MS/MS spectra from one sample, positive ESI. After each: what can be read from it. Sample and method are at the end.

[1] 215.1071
#1 79.0546	55 [C6H7+]
#2 81.0702	120 [C6H9+]
#3 91.0544	187 [C7H7+]
#4 95.0493	192 [C6H7O+]
#5 95.0855	146 [C7H11+]
#6 97.0650	177 [C6H9O+]
#7 105.0336	286 [C7H5O+]
#8 107.0492	124 [C7H7O+]
#9 108.0524	132
#10 109.0649	442 [C7H9O+]
#11 109.1014	94
#12 117.0703	61 [C9H9+ loss of C5H6O2]
#13 119.0495	55 [C8H7O+ loss of C6H8O]
#14 121.0653	60 [C8H9O+ loss of C6H6O]
#15 121.1018	68
#16 123.0804	394 [C8H11O+ loss of C6H4O]
#17 129.0704	106 [C10H9+ loss of C4H6O2]
#18 131.0857	54 [C10H11+ loss of C4H4O2]
#19 133.0654	77 [C9H9O+ loss of C5H6O]
#20 137.0597	425 [C8H9O2+ loss of C6H6]
#21 141.0701	192 [C11H9+ loss of C3H6O2]
#22 155.0856	441 [C12H11+ loss of C2H4O2]
#23 169.1016	229 [C13H13+ loss of CH2O2]
#24 173.0973	60 [C12H13O+ loss of C2H2O]
#25 179.0864	84 [C14H11+ loss of 2 H2O]
#26 182.9764	146
#27 197.0964	663 [C14H13O+ loss of H2O]
#28 215.1077	999 [C14H15O2+ (precursor)]
Which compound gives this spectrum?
The ion is C14H15O2+. RT = 3.8 min

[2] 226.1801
#1 79.0544	64 [C6H7+]
#2 81.0701	201 [C6H9+]
#3 83.0493	56 [C5H7O+]
#4 83.0857	213 [C6H11+]
#5 84.9597	156
#6 93.0700	77 [C7H9+]
#7 95.0854	185 [C7H11+]
#8 97.0647	66 [C6H9O+]
#9 97.1012	105 [C7H13+]
#10 100.0757	75 [C5H10NO+]
#11 107.0857	150 [C8H11+]
#12 109.1012	60 [C8H13+]
#13 111.0805	82 [C7H11O+]
#14 121.1012	149 [C9H13+]
#15 124.1122	84 [C8H14N+]
#16 135.1168	62 [C10H15+ loss of C3H9NO2]
#17 143.9968	100
#18 161.9899	75
#19 162.0074	296
#20 163.1483	215 [C12H19+ loss of CH5NO2]
#21 173.1318	72 [C13H17+ loss of 2 H2O + NH3]
#22 179.9998	79
#23 180.0891	72
#24 180.1749	482 [C12H22N+ loss of CH2O2]
#25 181.1585	93 [C12H21O+ loss of CH3NO]
#26 198.0997	113
#27 208.1700	146 [C13H22NO+ loss of H2O]
#28 226.1805	999 [C13H24NO2+ (precursor)]
What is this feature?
The ion is C13H24NO2+. RT = 3.8 min.
Candidates, with the chance of each: 13-amino-13-oxotridecanoic acid, NC(=O)CCCCCCCCCCCC(=O)O as [M+H-H2O]+ (in silico): 0.07 | 12-cyanododecanoic acid, N#CCCCCCCCCCCCC(=O)O as [M+H]+: 0.04 | something else: 0.89

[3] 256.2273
#1 81.0700	67 [C6H9+]
#2 83.0857	96 [C6H11+]
#3 97.0649	41 [C6H9O+]
#4 97.1012	60 [C7H13+]
#5 100.1121	999 [C6H14N+]
#6 121.1013	87 [C9H13+]
#7 139.1118	160 [C9H15O+]
#8 156.1384	89 [C9H18NO+]
#9 210.1854	113 [C13H24NO+ loss of C2H6O]
#10 238.1809	78
#11 238.2167	286 [C15H28NO+ loss of H2O]
#12 256.2274	926 [C15H30NO2+ (precursor)]
What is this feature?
The ion is C15H30NO2+. RT = 3.8 min

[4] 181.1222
#1 79.0544	16 [C6H7+]
#2 81.0701	26 [C6H9+]
#3 93.0700	35 [C7H9+ loss of C4H8O2]
#4 95.0856	45 [C7H11+ loss of C4H6O2]
#5 107.0856	88 [C8H11+ loss of C3H6O2]
#6 109.1013	9 [C8H13+ loss of C3H4O2]
#7 111.9685	13
#8 119.0856	15 [C9H11+ loss of C2H6O2]
#9 121.1013	91 [C9H13+ loss of C2H4O2]
#10 123.0420	11
#11 123.0805	222 [C8H11O+ loss of C3H6O]
#12 125.0599	15 [C7H9O2+ loss of C4H8]
#13 135.0804	9 [C9H11O+ loss of C2H6O]
#14 135.1169	193 [C10H15+ loss of CH2O2]
#15 139.0755	32 [C8H11O2+ loss of C3H6]
#16 140.0684	14
#17 145.1013	47 [C11H13+ loss of 2 H2O]
#18 153.1272	11 [C10H17O+ loss of CO]
#19 163.1119	144 [C11H15O+ loss of H2O]
#20 166.0777	10
#21 181.1224	999 [C11H17O2+ (precursor)]
Identity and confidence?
The ion is C11H17O2+. RT = 3.9 min

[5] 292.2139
#1 81.0701	720 [C6H9+]
#2 85.0650	310 [C5H9O+]
#3 95.0856	631 [C7H11+]
#4 99.0805	364 [C6H11O+]
#5 109.1013	86 [C8H13+]
#6 137.1326	253 [C10H17+]
#7 155.1431	999 [C10H19O+]
#8 215.1644	269 [C12H23O3+ loss of C2H7NO2]
#9 231.1021	85
#10 239.1071	65
What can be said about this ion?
Ion C14H30NO5+, likely [M+NH4]+ of C14H26O5; structure open. RT = 3.9 min

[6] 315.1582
#1 81.0701	73 [C6H9+]
#2 91.0543	98 [C7H7+]
#3 93.0701	85 [C7H9+]
#4 97.0650	83 [C6H9O+]
#5 105.0338	117 [C7H5O+]
#6 107.0858	79 [C8H11+]
#7 117.0700	143 [C9H9+]
#8 129.0699	114 [C10H9+]
#9 131.0856	85 [C10H11+]
#10 141.0700	72 [C11H9+]
#11 143.0856	67 [C11H11+]
#12 145.0646	177 [C10H9O+]
#13 147.0798	87 [C10H11O+]
#14 155.0858	80 [C12H11+]
#15 157.0648	70 [C11H9O+]
#16 159.1169	62 [C12H15+]
#17 169.1011	69 [C13H13+]
#18 173.0960	70 [C12H13O+]
#19 181.1012	64 [C14H13+]
#20 195.1175	60 [C15H15+]
#21 209.1326	69 [C16H17+]
#22 237.1273	71 [C17H17O+ loss of C2H6O3]
#23 251.1431	61 [C18H19O+ loss of CH2O2 + H2O]
#24 269.1908	88
#25 279.1383	103 [C19H19O2+ loss of 2 H2O]
#26 297.1483	79 [C19H21O3+ loss of H2O]
#27 297.1852	78
#28 315.1574	999 [C19H23O4+ (precursor)]
What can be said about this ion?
The ion is C19H23O4+. RT = 3.9 min

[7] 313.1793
#1 91.0542	26 [C7H7+]
#2 95.0855	31 [C7H11+]
#3 105.0335	56 [C7H5O+]
#4 123.0804	27 [C8H11O+]
#5 129.0699	27 [C10H9+]
#6 131.0854	31 [C10H11+]
#7 145.0649	32 [C10H9O+]
#8 157.1013	77 [C12H13+]
#9 159.0806	624 [C11H11O+]
#10 185.0961	230 [C13H13O+]
#11 197.0965	37 [C14H13O+]
#12 211.1124	35 [C15H15O+]
#13 252.1513	41
#14 267.1745	93 [C19H23O+ loss of CH2O2]
#15 313.1793	999 [C20H25O3+ (precursor)]
Best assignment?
The ion is C20H25O3+. Class: Prenol lipids. RT = 4.0 min

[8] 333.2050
#1 79.0544	117 [C6H7+]
#2 81.0702	102 [C6H9+]
#3 91.0542	201 [C7H7+]
#4 93.0701	143 [C7H9+]
#5 95.0857	117 [C7H11+]
#6 97.0648	118 [C6H9O+]
#7 105.0698	167 [C8H9+]
#8 107.0858	111 [C8H11+]
#9 109.0651	101 [C7H9O+]
#10 117.0699	223 [C9H9+]
#11 119.0857	209 [C9H11+]
#12 121.1011	104 [C9H13+]
#13 129.0700	122 [C10H9+]
#14 131.0855	235 [C10H11+]
#15 143.0860	103 [C11H11+]
#16 145.1009	116 [C11H13+]
#17 157.1013	129 [C12H13+]
#18 159.1171	186 [C12H15+]
#19 161.0963	102 [C11H13O+]
#20 169.1008	104 [C13H13+]
#21 171.1169	124 [C13H15+]
#22 183.1169	107 [C14H15+]
#23 213.1277	147 [C15H17O+]
#24 269.1906	182 [C19H25O+ loss of CH2O2 + H2O]
#25 287.2010	201 [C19H27O2+ loss of CH2O2]
#26 297.1842	230 [C20H25O2+ loss of 2 H2O]
#27 315.1963	288 [C20H27O3+ loss of H2O]
#28 333.2038	999 [C20H29O4+ (precursor)]
Which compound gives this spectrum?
The ion is C20H29O4+. RT = 4.1 min

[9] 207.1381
#1 79.0545	999 [C6H7+]
#2 81.0701	253 [C6H9+]
#3 83.0493	128 [C5H7O+]
#4 91.0543	352 [C7H7+]
#5 93.0699	290 [C7H9+]
#6 95.0492	123 [C6H7O+]
#7 95.0856	293 [C7H11+]
#8 97.0649	143 [C6H9O+]
#9 105.0700	309 [C8H9+]
#10 107.0855	84 [C8H11+]
#11 109.0649	100 [C7H9O+ loss of C6H10O]
#12 117.0700	69 [C9H9+ loss of C4H10O2]
#13 119.0856	464 [C9H11+ loss of C4H8O2]
#14 121.1012	129 [C9H13+ loss of C4H6O2]
#15 123.0804	91 [C8H11O+ loss of C5H8O]
#16 129.0699	160 [C10H9+ loss of C3H10O2]
#17 131.0856	565 [C10H11+ loss of C3H8O2]
#18 133.1013	54 [C10H13+ loss of C3H6O2]
#19 137.0961	46 [C9H13O+ loss of C4H6O]
#20 143.0856	119 [C11H11+ loss of C2H8O2]
#21 145.1012	108 [C11H13+ loss of C2H6O2]
#22 147.1168	113 [C11H15+ loss of C2H4O2]
#23 149.0962	64 [C10H13O+ loss of C3H6O]
#24 171.1168	71 [C13H15+ loss of 2 H2O]
#25 207.1376	51 [C13H19O2+ (precursor)]
Identity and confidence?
The ion is C13H19O2+. RT = 4.1 min

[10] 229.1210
#1 81.0700	72 [C6H9+]
#2 83.0857	42 [C6H11+]
#3 91.0542	51 [C7H7+]
#4 95.0856	118 [C7H11+]
#5 96.0891	60
#6 105.0336	88 [C7H5O+]
#7 107.0493	182 [C7H7O+]
#8 107.0855	43 [C8H11+]
#9 109.0282	60 [C6H5O2+]
#10 109.0648	111 [C7H9O+]
#11 109.1013	82 [C8H13+]
#12 110.1047	68
#13 123.0440	46 [C7H7O2+]
#14 123.0806	44 [C8H11O+]
#15 123.1167	44 [C9H15+]
#16 124.0214	52
#17 133.1013	42 [C10H13+ loss of C3H5NaO2]
#18 135.0442	108 [C8H7O2+ loss of C5H11Na]
#19 147.1168	53 [C11H15+ loss of C2H3NaO2]
#20 155.0855	47 [C12H11+ loss of CH7NaO2]
#21 161.0600	47
#22 169.1013	89 [C13H13+ loss of H5NaO2]
#23 176.1514	91
#24 183.1169	77
#25 211.1127	78
#26 211.1481	44
#27 212.0656	171
#28 229.1206	999 [C13H18NaO2+ (precursor)]
Best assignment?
The ion is C13H18NaO2+. This ion alone may not settle the call. RT = 4.1 min

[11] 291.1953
#1 79.0544	361 [C6H7+]
#2 81.0701	481 [C6H9+]
#3 91.0544	499 [C7H7+]
#4 93.0698	419 [C7H9+]
#5 95.0855	406 [C7H11+]
#6 97.0648	470 [C6H9O+]
#7 105.0337	334 [C7H5O+]
#8 105.0700	559 [C8H9+]
#9 107.0494	408 [C7H7O+]
#10 107.0858	496 [C8H11+]
#11 109.0649	287 [C7H9O+]
#12 111.0440	458 [C6H7O2+]
#13 117.0698	568 [C9H9+]
#14 119.0855	704 [C9H11+]
#15 121.1011	434 [C9H13+]
#16 129.0698	360 [C10H9+]
#17 131.0856	579 [C10H11+]
#18 133.1013	574 [C10H13+]
#19 135.1166	342 [C10H15+]
#20 143.0855	331 [C11H11+]
#21 145.1014	530 [C11H13+]
#22 157.1012	350 [C12H13+]
#23 159.1167	459 [C12H15+]
#24 161.1326	910 [C12H17+]
#25 171.1170	361 [C13H15+]
#26 237.1646	345 [C18H21+ loss of 3 H2O]
#27 273.1849	733 [C18H25O2+ loss of H2O]
#28 291.1952	999 [C18H27O3+ (precursor)]
Identity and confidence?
The ion is C18H27O3+. RT = 4.1 min

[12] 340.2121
#1 107.0492	198 [C7H7O+]
#2 133.0648	105 [C9H9O+]
#3 147.0805	124 [C10H11O+]
#4 149.0598	48 [C9H9O2+]
#5 163.1118	56 [C11H15O+]
#6 173.0962	393 [C12H13O+]
#7 191.1067	999 [C12H15O2+]
Which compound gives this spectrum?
The ion is C18H30NO5+. RT = 4.2 min

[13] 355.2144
#1 79.0545	241 [C6H7+]
#2 81.0701	502 [C6H9+]
#3 83.0492	142 [C5H7O+]
#4 83.0857	218 [C6H11+]
#5 85.0286	183 [C4H5O2+]
#6 85.0649	517 [C5H9O+]
#7 91.0543	156 [C7H7+]
#8 93.0700	392 [C7H9+]
#9 97.0648	170 [C6H9O+]
#10 99.0440	137 [C5H7O2+]
#11 99.0804	141 [C6H11O+]
#12 103.0391	326 [C4H7O3+]
#13 107.0855	251 [C8H11+]
#14 109.0649	788 [C7H9O+]
#15 111.0805	977 [C7H11O+]
#16 125.0963	193 [C8H13O+]
#17 127.0753	718 [C7H11O2+]
#18 129.0912	201 [C7H13O2+]
#19 133.1011	215 [C10H13+]
#20 135.0805	162 [C9H11O+]
#21 141.0912	147 [C8H13O2+]
#22 149.0962	391 [C10H13O+]
#23 153.0911	885 [C9H13O2+]
#24 157.0649	142 [C11H9O+]
#25 171.1017	999 [C9H15O3+]
#26 189.1123	324 [C9H17O4+]
#27 207.1223	216 [C9H19O5+]
#28 295.1522	220 [C16H23O5+ loss of C3H8O]
Identity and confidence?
Ion C19H31O6+, likely [M+H]+ of C19H30O6; structure open. RT = 4.2 min

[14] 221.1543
#1 79.0544	999 [C6H7+]
#2 81.0701	106 [C6H9+]
#3 90.9768	58
#4 91.0542	120 [C7H7+]
#5 93.0699	138 [C7H9+]
#6 95.0491	87 [C6H7O+]
#7 95.0855	241 [C7H11+]
#8 97.0648	107 [C6H9O+]
#9 105.0699	247 [C8H9+]
#10 107.0855	50 [C8H11+]
#11 117.0698	54 [C9H9+]
#12 119.0856	530 [C9H11+]
#13 121.1012	189 [C9H13+]
#14 133.1012	70 [C10H13+ loss of C4H8O2]
#15 135.1167	45 [C10H15+ loss of C4H6O2]
#16 137.0961	93 [C9H13O+ loss of C5H8O]
#17 138.0549	76
#18 139.0585	82
#19 143.0855	54 [C11H11+ loss of C3H10O2]
#20 145.1012	346 [C11H13+ loss of C3H8O2]
#21 161.1325	108 [C12H17+ loss of C2H4O2]
#22 163.1118	91 [C11H15O+ loss of C3H6O]
#23 221.1541	53 [C14H21O2+ (precursor)]
What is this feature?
Ion C14H21O2+, likely [M+H]+ of C14H20O2; structure open. RT = 4.2 min

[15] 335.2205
#1 79.0543	131 [C6H7+]
#2 91.0542	123 [C7H7+]
#3 93.0699	132 [C7H9+]
#4 95.0855	111 [C7H11+]
#5 99.0441	338 [C5H7O2+]
#6 105.0335	119 [C7H5O+]
#7 105.0700	178 [C8H9+]
#8 107.0854	140 [C8H11+]
#9 109.1012	205 [C8H13+]
#10 121.1012	143 [C9H13+]
#11 131.0857	115 [C10H11+]
#12 133.1011	113 [C10H13+]
#13 145.1011	184 [C11H13+]
#14 147.0804	171 [C10H11O+]
#15 147.1166	153 [C11H15+]
#16 159.1170	143 [C12H15+]
#17 169.1006	110 [C13H13+]
#18 173.1326	124 [C13H17+]
#19 175.1484	223 [C13H19+]
#20 197.1332	105
#21 243.2107	403 [C18H27+ loss of C2H4O4]
#22 253.1950	156 [C19H25+ loss of CH6O4]
#23 261.2218	183 [C18H29O+ loss of C2H2O3]
#24 271.2058	710 [C19H27O+ loss of CH2O2 + H2O]
#25 289.2167	154 [C19H29O2+ loss of CH2O2]
#26 299.2006	124 [C20H27O2+ loss of 2 H2O]
#27 317.2113	325 [C20H29O3+ loss of H2O]
#28 335.2184	999 [C20H31O4+ (precursor)]
Best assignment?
The ion is C20H31O4+. RT = 4.3 min

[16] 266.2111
#1 79.0542	55 [C6H7+]
#2 81.0700	135 [C6H9+]
#3 83.0856	92 [C6H11+]
#4 93.0700	108 [C7H9+]
#5 100.1121	999 [C6H14N+]
#6 105.0336	190 [C7H5O+]
#7 105.0700	43 [C8H9+]
#8 109.0648	57 [C7H9O+]
#9 121.1012	254 [C9H13+]
#10 123.0806	43 [C8H11O+]
#11 127.0754	162 [C7H11O2+]
#12 131.0855	53 [C10H11+]
#13 139.1119	41 [C9H15O+]
#14 149.0959	125 [C10H13O+]
#15 167.1066	97 [C10H15O2+ loss of C6H13N]
#16 184.1333	48 [C10H18NO2+ loss of C6H10]
#17 210.0948	80
#18 221.0960	53
#19 225.1962	49
#20 230.1047	79
#21 248.0759	56
#22 248.1154	91
#23 249.0910	457
#24 249.1129	137
#25 266.2117	708 [C16H28NO2+ (precursor)]
What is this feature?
The ion is C16H28NO2+. RT = 4.3 min

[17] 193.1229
#1 82.0653	33
#2 83.0687	26
#3 91.0543	16 [C7H7+]
#4 105.0701	18 [C8H9+ loss of C4H8O2]
#5 107.0857	16 [C8H11+ loss of C4H6O2]
#6 107.9601	17
#7 119.0860	25 [C9H11+ loss of C3H6O2]
#8 133.1012	49 [C10H13+ loss of C2H4O2]
#9 134.1046	29
#10 137.0598	379 [C8H9O2+ loss of C4H8]
#11 147.1170	35 [C11H15+ loss of CH2O2]
#12 151.1119	22 [C10H15O+ loss of C2H2O]
#13 152.0165	19
#14 165.1470	73
#15 175.1119	19 [C12H15O+ loss of H2O]
#16 175.1481	21
#17 193.1226	999 [C12H17O2+ (precursor)]
Which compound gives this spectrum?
The ion is C12H17O2+. RT = 4.3 min

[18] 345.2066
#1 79.0544	46 [C6H7+]
#2 81.0700	80 [C6H9+]
#3 91.0542	95 [C7H7+]
#4 93.0698	55 [C7H9+]
#5 95.0854	77 [C7H11+]
#6 97.0648	60 [C6H9O+]
#7 105.0334	58 [C7H5O+]
#8 105.0698	52 [C8H9+]
#9 107.0856	52 [C8H11+]
#10 109.0648	35 [C7H9O+]
#11 109.1013	35 [C8H13+]
#12 117.0699	67 [C9H9+]
#13 119.0857	42 [C9H11+]
#14 123.0415	129
#15 123.0804	37 [C8H11O+]
#16 129.0700	58 [C10H9+]
#17 131.0856	55 [C10H11+]
#18 133.1011	61 [C10H13+]
#19 137.0572	66
#20 145.1014	41 [C11H13+]
#21 167.0865	42 [C13H11+]
#22 169.1015	39 [C13H13+]
#23 197.0785	98
#24 229.1018	72 [C18H13+]
#25 271.1155	40
#26 309.1872	83 [C21H25O2+ loss of 2 H2O]
#27 327.1973	149 [C21H27O3+ loss of H2O]
#28 345.2043	999 [C21H29O4+ (precursor)]
Identity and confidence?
The ion is C21H29O4+. RT = 4.3 min.
Candidates for C21H28O4 [M+H]+, with the chance of each: 21-hydroxypregn-4-ene-3,11,20-trione, CC12CCC(=O)C=C1CCC1C2C(=O)CC2(C)C(C(=O)CO)CCC12: 0.16 | something else: 0.84

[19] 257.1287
#1 81.0700	23
#2 91.0543	14
#3 94.0653	22 [C6H8N+]
#4 95.0856	31
#5 109.1013	21
#6 117.0699	15
#7 123.0440	21 [C7H7O2+]
#8 124.0218	14
#9 164.0706	28 [C9H10NO2+ loss of C6H7N]
#10 170.0599	24 [C11H8NO+ loss of C4H9NO]
#11 172.0756	25 [C11H10NO+ loss of C4H7NO]
#12 187.0866	152 [C11H11N2O+ loss of C4H6O]
#13 200.0705	82 [C12H10NO2+ loss of C3H7N]
#14 201.0782	27
#15 203.1797	20
#16 215.0816	342 [C12H11N2O2+ loss of C3H6]
#17 216.0883	19
#18 221.1901	19
#19 239.1434	17
#20 257.1286	999 [C15H17N2O2+ (precursor)]
Annotation?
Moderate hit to IPPD-Q, CC(C)NC1=CC(=O)C(Nc2ccccc2)=CC1=O; C15H16N2O2 as [M+H]+. The formula is firmer than the structure. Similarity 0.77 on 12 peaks. RT = 4.4 min

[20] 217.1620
#1 77.0058	126 [C2H5OS+]
#2 80.9478	22
#3 81.0700	16 [C6H9+]
#4 83.0857	193 [C6H11+]
#5 85.1013	78 [C6H13+]
#6 91.0213	123 [C3H7OS+]
#7 95.0855	18 [C7H11+]
#8 97.1013	257 [C7H13+]
#9 101.0420	15 [C5H9S+]
#10 105.0335	50
#11 105.0368	40 [C4H9OS+]
#12 109.1011	31 [C8H13+]
#13 111.1169	223 [C8H15+]
#14 115.0578	27 [C6H11S+]
#15 119.0526	98 [C5H11OS+ loss of C7H14]
#16 129.0719	23 [C7H13S+ loss of C5H12O]
#17 133.0681	71 [C6H13OS+ loss of C6H12]
#18 134.0602	39
#19 135.0637	41
#20 143.0873	17
#21 147.0838	35 [C7H15OS+ loss of C5H10]
#22 157.1014	33
#23 161.0991	32 [C8H17OS+ loss of C4H8]
#24 167.1799	36 [C12H23+ loss of H2OS]
#25 171.1169	25
#26 199.1119	26
#27 199.1489	15
#28 217.1620	999 [C12H25OS+ (precursor)]
What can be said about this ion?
Ion C12H25OS+, likely [M+H]+ of C12H24OS; structure open. RT = 4.4 min

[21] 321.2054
#1 79.0545	539 [C6H7+]
#2 81.0701	832 [C6H9+]
#3 91.0543	603 [C7H7+]
#4 93.0700	776 [C7H9+]
#5 95.0856	785 [C7H11+]
#6 97.0649	529 [C6H9O+]
#7 105.0700	835 [C8H9+]
#8 107.0856	635 [C8H11+]
#9 109.1013	577 [C8H13+]
#10 110.1046	364
#11 117.0699	610 [C9H9+]
#12 119.0857	634 [C9H11+]
#13 121.1013	433 [C9H13+]
#14 131.0856	834 [C10H11+]
#15 133.1013	999 [C10H13+]
#16 143.0855	506 [C11H11+]
#17 145.1012	597 [C11H13+]
#18 147.0805	426 [C10H11O+]
#19 147.1170	409 [C11H15+]
#20 157.1013	424 [C12H13+]
#21 159.1169	425 [C12H15+]
#22 173.1326	369 [C13H17+]
#23 183.1169	451
#24 185.1325	532 [C14H17+]
#25 209.1324	406 [C16H17+]
#26 245.1541	328 [C16H21O2+ loss of C3H8O2]
#27 285.1869	305 [C19H25O2+ loss of 2 H2O]
#28 321.2050	719 [C19H29O4+ (precursor)]
Best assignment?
Ion C19H29O4+, likely [M+H]+ of C19H28O4; structure open. RT = 4.5 min

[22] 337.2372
#1 81.0700	175
#2 93.0698	66
#3 95.0855	213
#4 107.0855	100 [C8H11+]
#5 109.1012	387 [C8H13+]
#6 121.0648	77
#7 121.1012	182 [C9H13+]
#8 123.1168	211 [C9H15+]
#9 125.0961	74 [C8H13O+]
#10 133.1012	102 [C10H13+]
#11 135.1167	156 [C10H15+]
#12 137.1326	127 [C10H17+]
#13 147.1168	242 [C11H15+]
#14 149.1326	131 [C11H17+]
#15 151.1121	74 [C10H15O+]
#16 161.1326	99 [C12H17+]
#17 163.1483	105 [C12H19+]
#18 175.1482	70 [C13H19+]
#19 189.1636	87 [C14H21+]
#20 193.1223	285 [C12H17O2+]
#21 199.1483	86
#22 245.2265	999 [C18H29+ loss of C2H4O4]
#23 255.2108	373 [C19H27+ loss of CH6O4]
#24 273.2214	410 [C19H29O+ loss of CH2O2 + H2O]
#25 291.2319	409 [C19H31O2+ loss of CH2O2]
#26 301.2162	435 [C20H29O2+ loss of 2 H2O]
#27 319.2265	163 [C20H31O3+ loss of H2O]
#28 337.2344	404 [C20H33O4+ (precursor)]
Annotation?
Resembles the [M+H]+ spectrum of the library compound (C=CC1(C)CC(O)C2(CCC3C(C)(C(=O)O)CCCC3(C)C2=O)C1, m/z 335.2217); the precursor differs by +H2. That gives C20H32O4 ([M+H]+). Reads as two more hydrogens (a reduced form). The link is tentative. RT = 4.5 min

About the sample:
Source: Marinobacter
Mass spectrometer: Q Exactive
Study design: Small molecules were examined in the inhibitory zone of Marinobacter cultures. Cultures appear to be grown with and without 3 mM iron, with A and B series replicates, and compared by LC-MS/MS.
Preparation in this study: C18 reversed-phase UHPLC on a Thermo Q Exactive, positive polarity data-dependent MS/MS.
Title: Bacterial inhibitory zone exp 20190118
MassIVE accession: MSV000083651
